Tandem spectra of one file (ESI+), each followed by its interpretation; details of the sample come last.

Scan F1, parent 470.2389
(83.0497, 18%)[C5H7O+] (95.0498, 20%)[C6H7O+] (107.0860, 18%)[C8H11+] (109.0652, 21%)[C7H9O+] (119.0861, 21%)[C9H11+] (123.0806, 22%)[C8H11O+]
(173.0961, 19%) (203.1064, 18%)[C13H15O2+] (311.1649, 18%)[C20H23O3+] (315.1596, 19%) (325.1804, 19%)[C21H25O3+] (329.1750, 22%)[C20H25O4+]
(343.1571, 18%) (353.1753, 23%)[C22H25O4+] (357.1393, 18%) (357.1665, 21%) (371.1864, 51%)[C22H27O5+ loss of CH9NO4] (375.1411, 22%)
(375.1830, 22%) (389.1516, 37%) (389.2019, 48%) (399.1796, 40%) (407.1626, 26%) (407.2089, 19%)[C22H31O7+ loss of CH5NO2]
(417.1929, 100%)[C23H29O7+ loss of 2 H2O + NH3] (435.1601, 37%) (435.2121, 60%) (453.1728, 23%)
Which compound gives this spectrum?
Ion C23H36NO9+, likely [M+NH4]+ of C23H32O9; structure open. tR 6.6 min.

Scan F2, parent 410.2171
(229.1227, 16%)[C15H17O2+] (241.1224, 19%) (243.1376, 17%) (255.1385, 20%) (269.1197, 16%) (269.1531, 21%)
(283.1334, 22%)[C18H19O3+] (283.1695, 26%)[C19H23O2+] (285.1483, 18%) (287.1282, 17%) (287.1643, 18%)[C18H23O3+] (297.1485, 17%)
(301.1436, 21%)[C18H21O4+] (311.1644, 38%)[C20H23O3+ loss of CH9NO4] (315.1595, 26%)[C19H23O4+ loss of C2H9NO3] (329.1381, 40%) (329.1751, 60%)[C20H25O4+ loss of CH7NO3] (333.1327, 17%)
(333.1702, 21%)[C19H25O5+ loss of C2H7NO2] (339.1591, 21%) (347.1487, 48%) (347.1862, 46%)[C20H27O5+ loss of CH5NO2] (357.1324, 22%) (357.1700, 63%)[C21H25O5+ loss of 2 H2O + NH3]
(375.1425, 78%) (375.1812, 100%)[C21H27O6+ loss of H2O + NH3] (393.1535, 61%) (393.1915, 64%)[C21H29O7+ loss of NH3]
Best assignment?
Ion C21H32NO7+, likely [M+NH4]+ of C21H28O7; structure open. tR 6.6 min.

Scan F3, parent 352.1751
(145.1012, 10%) (157.1013, 9%) (159.1167, 9%)[C12H15+] (171.1169, 13%)[C13H15+] (183.1170, 9%)[C14H15+] (185.1330, 11%)[C14H17+]
(187.1119, 11%)[C13H15O+] (199.1487, 9%)[C15H19+] (215.1074, 10%)[C14H15O2+] (225.1276, 12%)[C16H17O+] (227.1433, 12%)[C16H19O+] (229.1229, 15%)[C15H17O2+]
(243.1380, 25%)[C16H19O2+] (245.1542, 12%)[C16H21O2+] (257.1181, 9%)[C16H17O3+ loss of C2H9NO3] (271.1334, 37%)[C17H19O3+ loss of CH7NO3] (271.1694, 22%) (273.1490, 10%)[C17H21O3+ loss of CH5NO3]
(275.1280, 13%)[C16H19O4+ loss of C2H7NO2] (289.1440, 64%)[C17H21O4+ loss of CH5NO2] (289.1797, 14%) (299.1285, 19%)[C18H19O4+ loss of 2 H2O + NH3] (299.1646, 22%) (317.1387, 85%)[C18H21O5+ loss of H2O + NH3]
(317.1754, 44%) (334.1699, 14%) (335.1492, 100%)[C18H23O6+ loss of NH3] (335.1862, 35%)
What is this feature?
Ion C18H26NO6+, likely [M+NH4]+ of C18H22O6; structure open. tR 6.6 min.

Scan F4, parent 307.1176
(105.0704, 2%) (107.0857, 2%) (119.0859, 2%) (133.1013, 2%) (145.1013, 3%) (157.1013, 2%)
(159.1169, 4%) (171.1170, 2%) (173.0962, 2%) (173.1326, 3%) (187.1122, 3%) (189.0547, 2%)
(189.1279, 2%) (201.1275, 3%) (215.1073, 2%) (215.1432, 3%) (217.0497, 100%)[C12H9O4+ loss of C4H10O2] (219.1382, 2%)
(229.1225, 3%) (243.1380, 5%) (247.1328, 2%) (261.1488, 5%) (271.1334, 2%) (271.1700, 2%)
(289.1076, 38%)[C16H17O5+ loss of H2O] (289.1434, 6%) (289.1795, 5%) (307.1183, 16%)[precursor]
What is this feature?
Ion C16H19O6+, likely [M+H]+ of C16H18O6; structure open. tR 6.6 min.

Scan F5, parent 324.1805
(105.0703, 2%) (107.0495, 3%) (109.1016, 11%)[C8H13+] (119.0859, 2%) (121.1015, 28%)[C9H13+] (137.0963, 2%)
(141.0546, 5%)[C7H9O3+] (145.1011, 2%) (151.0392, 14%)[C8H7O3+] (157.1010, 2%) (171.1174, 1%) (173.1323, 2%)
(187.1126, 1%) (187.1482, 2%) (201.1274, 1%) (215.1432, 8%)[C15H19O+] (217.1589, 5%)[C15H21O+] (243.1380, 10%)[C16H19O2+ loss of CH7NO3]
(245.1542, 2%) (261.1487, 100%)[C16H21O3+ loss of CH5NO2] (271.1339, 2%) (271.1646, 1%) (289.1073, 2%) (289.1436, 9%)[C17H21O4+ loss of H2O + NH3]
(289.1790, 3%) (306.1738, 2%) (307.1542, 95%)[C17H23O5+ loss of NH3] (324.1814, 10%)[precursor]
Annotation?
Ion C17H26NO5+, likely [M+NH4]+ of C17H22O5; structure open. tR 6.8 min.

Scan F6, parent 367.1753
(107.0861, 45%)[C8H11+] (119.0859, 45%)[C9H11+] (121.1014, 43%)[C9H13+] (123.0808, 40%)[C8H11O+] (133.1013, 40%)[C10H13+] (145.1011, 47%)
(157.1011, 45%) (159.1171, 37%)[C12H15+] (171.1167, 37%)[C13H15+] (173.0964, 40%) (187.1111, 37%) (201.1275, 41%)[C14H17O+]
(229.1227, 47%)[C15H17O2+] (243.1385, 71%)[C16H19O2+] (257.1540, 62%)[C17H21O2+] (261.1487, 46%)[C16H21O3+] (271.1333, 53%)[C17H19O3+ loss of C2H8O4] (275.1644, 39%)[C17H23O3+ loss of C2H4O4]
(285.1488, 66%)[C18H21O3+ loss of CH6O4] (289.1440, 50%)[C17H21O4+ loss of C2H6O3] (303.1595, 100%)[C18H23O4+ loss of CH2O2 + H2O] (304.1622, 44%) (321.1703, 49%)[C18H25O5+ loss of CH2O2] (331.1543, 62%)[C19H23O5+ loss of 2 H2O]
(332.1571, 75%) (349.1648, 83%)[C19H25O6+ loss of H2O] (350.1676, 93%) (367.1776, 43%)[precursor]
Which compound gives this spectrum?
Ion C19H27O7+, likely [M+H]+ of C19H26O7; structure open. tR 6.8 min.

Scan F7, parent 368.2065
(119.0857, 13%)[C9H11+] (133.1011, 12%)[C10H13+] (171.1169, 15%)[C13H15+] (185.1327, 11%)[C14H17+] (187.1120, 13%)[C13H15O+] (189.0908, 11%)[C12H13O2+]
(201.1279, 12%)[C14H17O+] (203.1068, 12%)[C13H15O2+] (227.1429, 13%)[C16H19O+] (231.1378, 14%) (241.1590, 17%)[C17H21O+] (245.1538, 20%)[C16H21O2+]
(259.1336, 14%)[C16H19O3+] (259.1693, 28%)[C17H23O2+] (269.1537, 24%)[C18H21O2+ loss of CH9NO4] (273.1487, 17%)[C17H21O3+ loss of C2H9NO3] (287.1284, 24%)[C17H19O4+ loss of C2H11NO2] (287.1645, 58%)[C18H23O3+ loss of CH7NO3]
(291.1595, 16%)[C17H23O4+ loss of C2H7NO2] (297.1488, 12%)[C19H21O3+ loss of H9NO3] (305.1385, 27%)[C17H21O5+ loss of C2H9NO] (305.1751, 45%)[C18H25O4+ loss of CH5NO2] (315.1594, 51%)[C19H23O4+ loss of 2 H2O + NH3] (333.1328, 33%)
(333.1700, 100%)[C19H25O5+ loss of H2O + NH3] (351.1431, 41%) (351.1803, 94%) (368.2082, 13%)[precursor]
What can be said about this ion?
Ion C19H30NO6+, likely [M+NH4]+ of C19H26O6; structure open. tR 6.9 min.

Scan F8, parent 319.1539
(107.0860, 20%)[C8H11+] (119.0858, 20%)[C9H11+] (133.1014, 21%)[C10H13+] (145.1013, 21%) (157.1015, 27%) (159.1171, 20%)[C12H15+]
(161.0960, 16%)[C11H13O+] (171.1171, 32%)[C13H15+] (185.0967, 16%)[C13H13O+] (185.1328, 24%)[C14H17+] (199.1115, 21%)[C14H15O+] (199.1481, 16%)[C15H19+]
(209.1327, 17%)[C16H17+] (213.1274, 35%)[C15H17O+] (227.1429, 31%)[C16H19O+ loss of C2H4O4] (231.1376, 21%) (241.1228, 23%)[C16H17O2+ loss of C2H6O3] (245.1535, 23%)[C16H21O2+ loss of C2H2O3]
(255.1386, 42%)[C17H19O2+ loss of CH2O2 + H2O] (255.1737, 19%) (259.1335, 27%)[C16H19O3+ loss of C2H4O2] (273.1490, 48%)[C17H21O3+ loss of CH2O2] (273.1847, 18%) (283.1332, 23%)[C18H19O3+ loss of 2 H2O]
(283.1691, 22%) (301.1439, 59%)[C18H21O4+ loss of H2O] (301.1799, 37%) (319.1541, 100%)[precursor]
What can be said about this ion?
Ion formula C18H23O5+; adduct and structure open. May be an in-source fragment. tR 6.9 min.

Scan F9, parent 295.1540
(97.0289, 33%)[C5H5O2+] (105.0701, 15%)[C8H9+] (107.0860, 14%)[C8H11+] (111.0444, 35%)[C6H7O2+] (119.0857, 19%)[C9H11+] (121.1015, 84%)[C9H13+]
(129.0547, 20%)[C6H9O3+] (133.1013, 15%)[C10H13+] (139.0392, 17%)[C7H7O3+] (145.1013, 21%) (157.0499, 18%)[C7H9O4+] (161.1325, 34%)[C12H17+]
(163.1117, 16%)[C11H15O+] (171.1168, 15%)[C13H15+] (173.0962, 34%) (175.1120, 27%)[C12H15O+] (185.1327, 18%)[C14H17+] (189.1275, 37%)[C13H17O+]
(191.1068, 46%)[C12H15O2+] (203.1431, 17%)[C14H19O+ loss of C2H4O4] (207.1379, 30%)[C13H19O2+ loss of C3H4O3] (213.1276, 32%)[C15H17O+ loss of CH6O4] (217.1223, 20%)[C14H17O2+ loss of C2H6O3] (231.1381, 100%)[C15H19O2+ loss of CH2O2 + H2O]
(249.1487, 32%)[C15H21O3+ loss of CH2O2] (259.1329, 61%)[C16H19O3+ loss of 2 H2O] (277.1435, 63%)[C16H21O4+ loss of H2O] (295.1550, 25%)[precursor]
Identity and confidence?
Ion C16H23O5+, likely [M+H]+ of C16H22O5; structure open. tR 6.9 min.

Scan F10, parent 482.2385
(93.0704, 24%)[C7H9+] (95.0862, 27%)[C7H11+] (107.0859, 26%)[C8H11+] (119.0857, 32%)[C9H11+] (123.0808, 31%)[C8H11O+] (133.1014, 32%)[C10H13+]
(135.0805, 28%)[C9H11O+] (149.0964, 26%)[C10H13O+] (159.1171, 24%)[C12H15+] (171.1168, 31%)[C13H15+] (175.1123, 26%)[C12H15O+] (189.0916, 27%)[C12H13O2+]
(313.1798, 25%) (337.1801, 29%)[C22H25O3+] (341.1748, 29%) (355.1909, 32%)[C22H27O4+] (365.1732, 30%) (369.1699, 37%)[C22H25O5+]
(383.1834, 46%) (383.2310, 29%)[C20H33NO6+•] (387.1822, 39%)[C22H27O6+ loss of C2H9NO3] (401.1979, 66%)[C23H29O6+ loss of CH7NO3] (405.1910, 24%)[C22H29O7+ loss of C2H7NO2] (411.2244, 30%)
(419.2120, 41%) (429.1873, 85%) (447.2028, 100%)[C24H31O8+ loss of H2O + NH3] (465.2199, 40%)
Annotation?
Ion formula C24H36NO9+; adduct and structure open. tR 6.9 min.

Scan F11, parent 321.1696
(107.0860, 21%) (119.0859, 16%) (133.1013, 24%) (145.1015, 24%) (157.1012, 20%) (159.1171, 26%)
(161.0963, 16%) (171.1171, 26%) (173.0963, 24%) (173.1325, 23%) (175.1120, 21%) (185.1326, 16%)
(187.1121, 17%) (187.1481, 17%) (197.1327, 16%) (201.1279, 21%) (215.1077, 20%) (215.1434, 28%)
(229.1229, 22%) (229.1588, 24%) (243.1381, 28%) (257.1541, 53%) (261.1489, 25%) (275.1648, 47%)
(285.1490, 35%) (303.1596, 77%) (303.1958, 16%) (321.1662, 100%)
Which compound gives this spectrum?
No confident match or formula. tR 6.9 min.

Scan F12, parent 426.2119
(107.0858, 18%)[C8H11+] (119.0859, 15%)[C9H11+] (243.1376, 16%) (267.1389, 16%)[C18H19O2+] (271.1683, 17%) (281.1543, 16%)[C19H21O2+]
(285.1494, 20%)[C18H21O3+] (299.1649, 27%)[C19H23O3+] (303.1603, 16%)[C18H23O4+] (313.1443, 21%)[C19H21O4+] (317.1389, 16%)[C18H21O5+] (317.1758, 21%)[C19H25O4+]
(327.1598, 32%)[C20H23O4+ loss of CH9NO4] (327.1966, 19%) (331.1551, 32%)[C19H23O5+ loss of C2H9NO3] (345.1704, 55%)[C20H25O5+ loss of CH7NO3] (345.2078, 18%) (349.1657, 21%)[C19H25O6+ loss of C2H7NO2]
(355.1532, 18%) (355.1888, 14%) (359.1503, 18%)[C20H23O6+ loss of CH9NO2] (363.1814, 43%)[C20H27O6+ loss of CH5NO2] (373.1650, 51%)[C21H25O6+ loss of 2 H2O + NH3] (373.2030, 32%)
(377.1597, 21%)[C20H25O7+ loss of CH7NO] (391.1761, 100%)[C21H27O7+ loss of H2O + NH3] (391.2145, 22%) (409.1869, 45%)[C21H29O8+ loss of NH3]
Which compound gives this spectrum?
Ion C21H32NO8+, likely [M+NH4]+ of C21H28O8; structure open. tR 6.9 min.

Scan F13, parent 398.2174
(171.1170, 17%)[C13H15+] (215.1070, 18%)[C14H15O2+] (229.1225, 18%) (243.1384, 24%) (257.1535, 22%) (271.1693, 31%)[C18H23O2+]
(285.1488, 28%)[C18H21O3+] (289.1440, 21%)[C17H21O4+] (289.1797, 17%) (299.1643, 43%)[C19H23O3+ loss of CH9NO4] (303.1226, 17%) (303.1592, 31%)[C18H23O4+ loss of C2H9NO3]
(317.1383, 31%) (317.1749, 76%)[C19H25O4+ loss of CH7NO3] (321.1340, 19%)[C17H21O6+ loss of C3H11NO] (321.1704, 29%)[C18H25O5+ loss of C2H7NO2] (327.1584, 27%) (331.1543, 18%)[C19H23O5+ loss of CH9NO2]
(335.1488, 42%) (335.1855, 48%) (345.1323, 20%) (345.1696, 64%) (349.1279, 18%) (349.1658, 19%)[C19H25O6+ loss of CH7NO]
(363.1427, 50%) (363.1805, 100%)[C20H27O6+ loss of H2O + NH3] (381.1527, 40%) (381.1915, 60%)[C20H29O7+ loss of NH3]
Identity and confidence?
Ion C20H32NO7+, likely [M+NH4]+ of C20H28O7; structure open. tR 6.9 min.

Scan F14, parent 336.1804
(135.0808, 5%)[C9H11O+] (147.0804, 4%) (157.1012, 3%) (171.1167, 4%) (185.1324, 4%) (195.1170, 3%)
(199.1119, 11%)[C14H15O+] (209.1332, 4%)[C16H17+] (211.1117, 4%) (213.1276, 13%)[C15H17O+] (223.1123, 3%) (227.1432, 8%)[C16H19O+]
(237.1278, 4%)[C17H17O+ loss of CH9NO4] (239.1433, 7%)[C17H19O+ loss of CH7NO4] (241.1224, 28%)[C16H17O2+ loss of C2H9NO3] (243.1013, 6%) (255.1380, 39%)[C17H19O2+ loss of CH7NO3] (257.1535, 7%)[C17H21O2+ loss of CH5NO3]
(259.0969, 9%)[C15H15O4+ loss of C3H11NO] (259.1333, 19%)[C16H19O3+ loss of C2H7NO2] (273.1485, 14%) (283.1331, 19%)[C18H19O3+ loss of 2 H2O + NH3] (290.1800, 4%) (301.1436, 100%)[C18H21O4+ loss of H2O + NH3]
(301.1783, 7%) (318.1731, 5%) (319.1541, 93%) (336.1819, 12%)[precursor]
Which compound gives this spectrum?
Ion C18H26NO5+, likely [M+NH4]+ of C18H22O5; structure open. tR 7.0 min.

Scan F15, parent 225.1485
(81.0705, 5%)[C6H9+] (85.0654, 7%)[C5H9O+] (93.0704, 5%)[C7H9+] (95.0860, 8%)[C7H11+] (99.0445, 5%)[C5H7O2+] (105.0703, 4%)[C8H9+]
(107.0859, 13%)[C8H11+] (109.0652, 3%)[C7H9O+] (109.1016, 100%)[C8H13+] (113.0600, 6%)[C6H9O2+] (119.0859, 7%)[C9H11+] (121.1014, 17%)[C9H13+]
(123.0806, 3%)[C8H11O+] (127.1120, 4%)[C8H15O+ loss of C5H6O2] (131.0857, 7%)[C10H11+ loss of C3H10O3] (135.1170, 3%)[C10H15+ loss of C3H6O3] (137.0963, 4%)[C9H13O+ loss of C4H8O2] (139.1119, 3%)[C9H15O+ loss of C4H6O2]
(145.1013, 4%) (147.1169, 19%)[C11H15+ loss of C2H6O3] (149.0962, 27%)[C10H13O+ loss of C3H8O2] (161.1325, 7%)[C12H17+ loss of CH2O2 + H2O] (165.1275, 10%)[C11H17O+ loss of C2H4O2] (167.1068, 4%)[C10H15O2+ loss of C3H6O]
(171.1169, 5%)[C13H15+ loss of 3 H2O] (189.1274, 14%)[C13H17O+ loss of 2 H2O] (207.1380, 17%)[C13H19O2+ loss of H2O] (225.1483, 28%)[precursor]
Identity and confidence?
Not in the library, but it fragments like 7-methylidene-10-oxo-4-propan-2-ylundec-5-enoic acid (C=C(C=CC(CCC(=O)O)C(C)C)CCC(C)=O) offset by -28.0313 = -C2H4. So [M+H]+ of C13H20O3. The scaffold is a hypothesis. tR 7.0 min.

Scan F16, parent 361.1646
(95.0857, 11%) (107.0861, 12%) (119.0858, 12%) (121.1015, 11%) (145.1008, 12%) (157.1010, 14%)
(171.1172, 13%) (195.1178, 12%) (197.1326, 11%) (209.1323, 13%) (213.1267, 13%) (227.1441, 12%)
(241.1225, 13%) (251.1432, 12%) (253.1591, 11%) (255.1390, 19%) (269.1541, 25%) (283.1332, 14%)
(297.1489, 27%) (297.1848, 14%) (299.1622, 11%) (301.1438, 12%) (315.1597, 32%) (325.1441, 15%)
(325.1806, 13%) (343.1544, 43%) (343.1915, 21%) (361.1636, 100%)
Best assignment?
No confident match or formula. tR 7.2 min.

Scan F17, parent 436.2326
(93.0705, 18%)[C7H9+] (107.0859, 20%)[C8H11+] (119.0860, 22%)[C9H11+] (145.1015, 18%) (157.1014, 20%) (173.0966, 19%)
(197.1323, 18%)[C15H17+] (227.1070, 18%)[C15H15O2+] (281.1534, 21%) (309.1494, 18%)[C20H21O3+] (309.1858, 24%)[C21H25O2+] (313.1436, 20%)
(327.1591, 23%) (337.1808, 38%)[C22H25O3+ loss of CH9NO4] (341.1764, 23%)[C21H25O4+ loss of C2H9NO3] (355.1537, 33%) (355.1909, 69%)[C22H27O4+ loss of CH7NO3] (359.1855, 17%)
(365.1750, 21%)[C23H25O4+ loss of H9NO3] (373.1618, 47%) (373.2051, 31%) (383.1396, 22%) (383.1860, 64%)[C23H27O5+ loss of 2 H2O + NH3] (387.1813, 20%)[C22H27O6+ loss of CH7NO]
(401.1569, 50%) (401.1967, 100%)[C23H29O6+ loss of H2O + NH3] (419.1665, 41%) (419.2155, 79%)
Best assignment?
Ion C23H34NO7+, likely [M+NH4]+ of C23H30O7; structure open. tR 7.2 min.

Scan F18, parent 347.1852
(107.0861, 17%)[C8H11+] (119.0858, 21%)[C9H11+] (121.1015, 18%)[C9H13+] (145.1013, 23%) (157.1015, 22%) (171.1168, 25%)[C13H15+]
(173.0964, 18%) (183.1171, 20%)[C14H15+] (185.1319, 17%) (197.1324, 20%)[C15H17+] (199.1115, 18%)[C14H15O+] (213.1278, 19%)[C15H17O+]
(227.1066, 19%)[C15H15O2+] (227.1428, 16%) (241.1225, 21%)[C16H17O2+] (241.1591, 21%)[C17H21O+] (255.1382, 21%)[C17H19O2+ loss of C3H8O3] (255.1750, 19%)[C18H23O+ loss of C2H4O4]
(269.1538, 28%)[C18H21O2+ loss of C2H6O3] (283.1334, 22%)[C18H19O3+ loss of C2H8O2] (283.1698, 47%)[C19H23O2+ loss of CH2O2 + H2O] (287.1648, 23%)[C18H23O3+ loss of C2H4O2] (301.1440, 27%)[C18H21O4+ loss of C2H6O] (301.1804, 42%)[C19H25O3+ loss of CH2O2]
(311.1648, 39%)[C20H23O3+ loss of 2 H2O] (329.1384, 35%) (329.1756, 90%)[C20H25O4+ loss of H2O] (347.1863, 100%)[precursor]
Which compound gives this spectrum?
Ion formula C20H27O5+; adduct and structure open. tR 7.2 min.

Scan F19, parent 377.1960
(105.0704, 25%)[C8H9+] (119.0857, 30%)[C9H11+] (121.1016, 24%)[C9H13+] (133.1018, 26%)[C10H13+] (145.1015, 25%) (157.1013, 32%)
(169.1013, 25%)[C13H13+] (171.1168, 25%)[C13H15+] (183.1168, 24%)[C14H15+] (225.1266, 29%) (239.1436, 26%)[C17H19O+] (243.1389, 26%)[C16H19O2+]
(257.1538, 24%)[C17H21O2+] (271.1702, 27%)[C18H23O2+] (285.1491, 25%)[C18H21O3+ loss of C3H8O3] (295.1697, 33%)[C20H23O2+ loss of CH6O4] (299.1282, 24%)[C18H19O4+ loss of C3H10O2] (299.1643, 29%)[C19H23O3+ loss of C2H6O3]
(313.1438, 38%)[C19H21O4+ loss of C2H8O2] (313.1800, 69%)[C20H25O3+ loss of CH2O2 + H2O] (317.1760, 31%)[C19H25O4+ loss of C2H4O2] (331.1543, 29%)[C19H23O5+ loss of C2H6O] (331.1909, 40%)[C20H27O4+ loss of CH2O2] (341.1379, 25%)
(341.1752, 50%)[C21H25O4+ loss of 2 H2O] (359.1480, 50%) (359.1858, 68%)[C21H27O5+ loss of H2O] (377.1964, 100%)[precursor]
What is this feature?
Ion C21H29O6+, likely [M+H]+ of C21H28O6; structure open. tR 7.3 min.

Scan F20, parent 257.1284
(95.0866, 4%)[C7H11+] (107.0865, 5%)[C8H11+] (119.0864, 5%)[C9H11+] (133.1020, 4%)[C10H13+] (157.1023, 4%) (164.0798, 6%)
(169.1026, 6%)[C13H13+ loss of C2H4N2O2] (183.1181, 4%)[C14H15+ loss of CH2N2O2] (184.1125, 9%)[C13H14N+ loss of C2H3NO2] (197.0824, 7%) (197.1338, 5%) (200.0942, 12%)[C12H12N2O+•]
(201.1396, 11%)[C13H17N2+ loss of C2O2] (211.1483, 8%) (212.1075, 22%)[C14H14NO+ loss of CH3NO] (213.0670, 6%)[C12H9N2O2+ loss of C3H8] (213.1034, 6%)[C13H13N2O+ loss of C2H4O] (214.1080, 7%)
(215.1073, 4%)[C14H15O2+ loss of CH2N2] (227.0821, 7%)[C13H11N2O2+ loss of C2H6] (228.0889, 49%) (229.0981, 44%)[C13H13N2O2+ loss of C2H4] (229.1339, 62%)[C14H17N2O+ loss of CO] (239.1189, 5%)[C15H15N2O+ loss of H2O]
(240.1022, 11%)[C15H14NO2+ loss of NH3] (241.0965, 10%) (242.1051, 67%)[C14H14N2O2+•] (257.1299, 100%)[precursor]
Which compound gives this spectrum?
Ion formula C15H17N2O2+; adduct and structure open. tR 7.3 min.

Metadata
Source given for the study: environmental samples
Acquired on: Q Exactive
Preparation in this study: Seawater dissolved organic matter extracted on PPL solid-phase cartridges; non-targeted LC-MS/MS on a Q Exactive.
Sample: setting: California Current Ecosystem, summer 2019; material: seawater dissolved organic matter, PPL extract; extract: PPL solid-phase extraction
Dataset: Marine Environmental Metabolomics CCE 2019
